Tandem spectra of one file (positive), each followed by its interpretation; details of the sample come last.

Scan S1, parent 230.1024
141.0552 34 C7H9O3+ (loss of C3H7NO2)
135.0446 22 C8H7O2+ (loss of C2H9NO3)
127.0396 25 C6H7O3+
117.0748 77
116.0712 100 C5H10NO2+
99.0448 27 C5H7O2+
87.1005 47
86.0972 91 C5H12N+
72.0816 94 C4H10N+
70.0660 58 C4H8N+
Call: Likely formula C10H15NO5 ([M+H]+, ion C10H16NO5+). (p = 0.90). It comes off at 6.4 min.

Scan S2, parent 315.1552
315.1561 2 C14H23N2O6+ (precursor)
251.1398 2
184.1169 2
183.1133 100 C9H15N2O2+
165.1028 12 C9H13N2O+
135.0920 2
115.0397 2
73.0292 13 C3H5O2+
61.0293 2
57.0343 5 C3H5O+
Call: Likely formula C14H22N2O6 ([M+H]+, ion C14H23N2O6+). (p = 0.97). It comes off at 6.5 min.

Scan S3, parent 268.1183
268.1188 60 C13H18NO5+ (precursor)
253.1302 20
250.1083 15 C13H16NO4+ (loss of H2O)
235.1200 18
222.1126 19 C12H16NO3+ (loss of CH2O2)
156.0774 22
132.1025 15 C6H14NO2+
110.0719 14
86.0972 100 C5H12N+
70.0660 23 C4H8N+
Call: Ion formula probably C13H18NO5+. (p = 0.81). It comes off at 6.5 min.

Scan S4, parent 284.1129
266.1392 42
225.0766 76 C11H13O5+ (loss of C2H5NO)
222.1133 74 C12H16NO3+ (loss of CH2O3)
162.0919 100 C10H12NO+
155.0345 7 C7H7O4+
153.0551 29 C8H9O3+
134.0969 10 C9H12N+
114.0556 92 C5H8NO2+
97.0291 7 C5H5O2+
70.0660 8 C4H8N+
Call: Likely formula C13H17NO6 ([M+H]+, ion C13H18NO6+). (p = 0.91). It comes off at 6.5 min.

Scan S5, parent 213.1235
213.1240 100 C10H17N2O3+ (precursor)
195.1134 36 C10H15N2O2+ (loss of H2O)
177.1029 43 C10H13N2O+ (loss of 2 H2O)
165.1028 3 C9H13N2O+ (loss of CH4O2)
151.0870 3 C8H11N2O+ (loss of C2H6O2)
149.1079 8 C9H13N2+ (loss of CH2O2 + H2O)
147.0921 2 C9H11N2+ (loss of CH6O3)
135.0922 21 C8H11N2+ (loss of C2H6O3)
116.0712 5 C5H10NO2+ (loss of C5H7NO)
70.0660 17 C4H8N+
Call: The ion is C10H17N2O3+. Possibly formed in the source. (p = 1.00). It comes off at 6.5 min.

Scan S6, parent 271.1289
271.1300 65 C12H19N2O5+ (precursor)
253.1190 46 C12H17N2O4+ (loss of H2O)
211.1085 52 C10H15N2O3+ (loss of C2H4O2)
193.0977 95 C10H13N2O2+ (loss of C2H6O3)
175.0872 34 C10H11N2O+ (loss of C2H8O4)
165.1028 17 C9H13N2O+
154.0868 25 C8H12NO2+
151.0870 100 C8H11N2O+
147.0921 19 C9H11N2+
135.0921 15 C8H11N2+
Call: Likely formula C12H18N2O5 ([M+H]+, ion C12H19N2O5+). (p = 0.84). It comes off at 6.5 min.

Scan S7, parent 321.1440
321.1463 100 C16H21N2O5+ (precursor)
304.1181 11
303.1350 24 C16H19N2O4+ (loss of H2O)
285.1239 13 C16H17N2O3+ (loss of 2 H2O)
262.1078 9 C14H16NO4+ (loss of C2H5NO)
245.1513 8
162.0768 19 C6H12NO4+
137.0600 8 C8H9O2+
116.0713 7 C5H10NO2+
70.0660 20 C4H8N+
Call: Ion formula probably C16H21N2O5+. (p = 0.87). It comes off at 6.5 min.

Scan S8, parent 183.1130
183.1129 100 C9H15N2O2+ (precursor)
166.1063 1
166.0492 1
165.1027 63 C9H13N2O+ (loss of H2O)
147.0923 1
139.0872 3 C7H11N2O+ (loss of C2H4O)
138.0555 1
135.0922 10 C8H11N2+ (loss of CH4O2)
123.0922 11 C7H11N2+ (loss of C2H4O2)
121.0766 2
Call: The ion is C9H15N2O2+. Possibly formed in the source. (p = 0.99). It comes off at 6.6 min.

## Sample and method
Source given for the study: cereal vinegar sediment (food)
Acquired on: Q Exactive HF-X
Method: positive mode, HSS T3, Q Exactive HF-X
Extract: 80% methanol
Material: cereal vinegar sediment
Dataset: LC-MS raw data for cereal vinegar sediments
